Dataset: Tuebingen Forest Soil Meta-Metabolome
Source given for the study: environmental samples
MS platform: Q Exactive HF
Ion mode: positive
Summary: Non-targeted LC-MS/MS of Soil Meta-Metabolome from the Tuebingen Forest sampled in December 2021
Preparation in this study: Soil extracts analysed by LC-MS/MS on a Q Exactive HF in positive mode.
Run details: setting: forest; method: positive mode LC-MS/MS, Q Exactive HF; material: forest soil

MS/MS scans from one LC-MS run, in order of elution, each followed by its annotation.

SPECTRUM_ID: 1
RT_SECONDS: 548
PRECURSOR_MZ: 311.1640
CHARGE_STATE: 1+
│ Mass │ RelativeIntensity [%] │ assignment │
│ 265.158 │ 100 │ C19H21O+ (loss of CH2O2) │
│ 283.169 │ 81 │ C19H23O2+ (loss of CO) │
│ 223.112 │ 68 │ C16H15O+ (loss of C4H8O2) │
│ 222.104 │ 24 │ C16H14O+• │
│ 266.162 │ 22 │  │
│ 284.173 │ 22 │  │
│ 267.174 │ 19 │ C19H23O+ (loss of CO2) │
│ 225.127 │ 16 │ C16H17O+ (loss of C4H6O2) │
│ 224.116 │ 14 │  │
│ 195.117 │ 14 │ C15H15+ (loss of C5H8O3) │
//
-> Ion formula C20H23O3+; adduct and structure open.

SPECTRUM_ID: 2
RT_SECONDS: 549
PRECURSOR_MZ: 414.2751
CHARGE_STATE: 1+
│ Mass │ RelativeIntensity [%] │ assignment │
│ 120.056 │ 100 │ C6H6N3+ │
│ 74.097 │ 43 │ C4H12N+ │
│ 69.070 │ 21 │ C5H9+ │
│ 164.107 │ 20 │ C10H14NO+ │
│ 81.070 │ 19 │ C6H9+ │
│ 95.086 │ 19 │ C7H11+ │
│ 147.117 │ 17 │ C11H15+ │
│ 178.050 │ 16 │ C9H8NO3+ │
│ 189.127 │ 16 │ C13H17O+ │
│ 161.132 │ 13 │ C12H17+ │
//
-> Ion C24H36N3O3+; neutral C24H35N3O3, RDBE 9; structure open.

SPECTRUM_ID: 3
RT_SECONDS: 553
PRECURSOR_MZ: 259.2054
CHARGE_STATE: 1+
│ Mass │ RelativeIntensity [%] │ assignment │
│ 259.206 │ 100 │ C18H27O+ precursor │
│ 147.117 │ 51 │ C11H15+ (loss of C7H12O) │
│ 97.065 │ 46 │ C6H9O+ (loss of C12H18) │
│ 241.195 │ 30 │ C18H25+ (loss of H2O) │
│ 105.070 │ 27 │ C8H9+ (loss of C10H18O) │
│ 67.055 │ 26 │ C5H7+ (loss of C13H20O) │
│ 119.086 │ 25 │ C9H11+ (loss of C9H16O) │
│ 161.132 │ 24 │ C12H17+ (loss of C6H10O) │
│ 133.101 │ 24 │  │
│ 81.070 │ 23 │ C6H9+ (loss of C12H18O) │
//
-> Ion formula C18H27O+; adduct and structure open. Class: Fatty Acyls.

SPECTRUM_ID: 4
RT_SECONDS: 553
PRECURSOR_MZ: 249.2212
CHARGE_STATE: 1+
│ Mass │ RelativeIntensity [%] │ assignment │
│ 95.086 │ 100 │ C7H11+ (loss of C10H18O) │
│ 249.221 │ 97 │ C17H29O+ precursor │
│ 81.070 │ 93 │ C6H9+ (loss of C11H20O) │
│ 97.065 │ 85 │ C6H9O+ (loss of C11H20) │
│ 67.055 │ 64 │ C5H7+ (loss of C12H22O) │
│ 109.102 │ 61 │ C8H13+ (loss of C9H16O) │
│ 191.179 │ 59 │ C14H23+ (loss of C3H6O) │
│ 55.019 │ 55 │ C3H3O+ (loss of C14H26) │
│ 69.071 │ 43 │ C5H9+ (loss of C12H20O) │
│ 93.070 │ 42 │ C7H9+ (loss of C10H20O) │
//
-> Ion formula C17H29O+; adduct and structure open.

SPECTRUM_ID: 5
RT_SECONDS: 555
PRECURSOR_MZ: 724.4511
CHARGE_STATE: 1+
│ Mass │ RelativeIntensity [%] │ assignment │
│ 89.060 │ 100 │ C4H9O2+ │
│ 133.086 │ 37 │  │
│ 74.097 │ 30 │  │
│ 57.071 │ 29 │ C4H9+ │
│ 71.086 │ 24 │ C5H11+ │
│ 85.102 │ 19 │ C6H13+ │
│ 177.112 │ 14 │ C8H17O4+ │
│ 303.335 │ 9 │  │
│ 73.065 │ 9 │ C4H9O+ │
│ 87.044 │ 8 │ C4H7O2+ │
//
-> Ion formula C32H70NO14S+; adduct and structure open. Class: Organic sulfuric acids and derivatives.
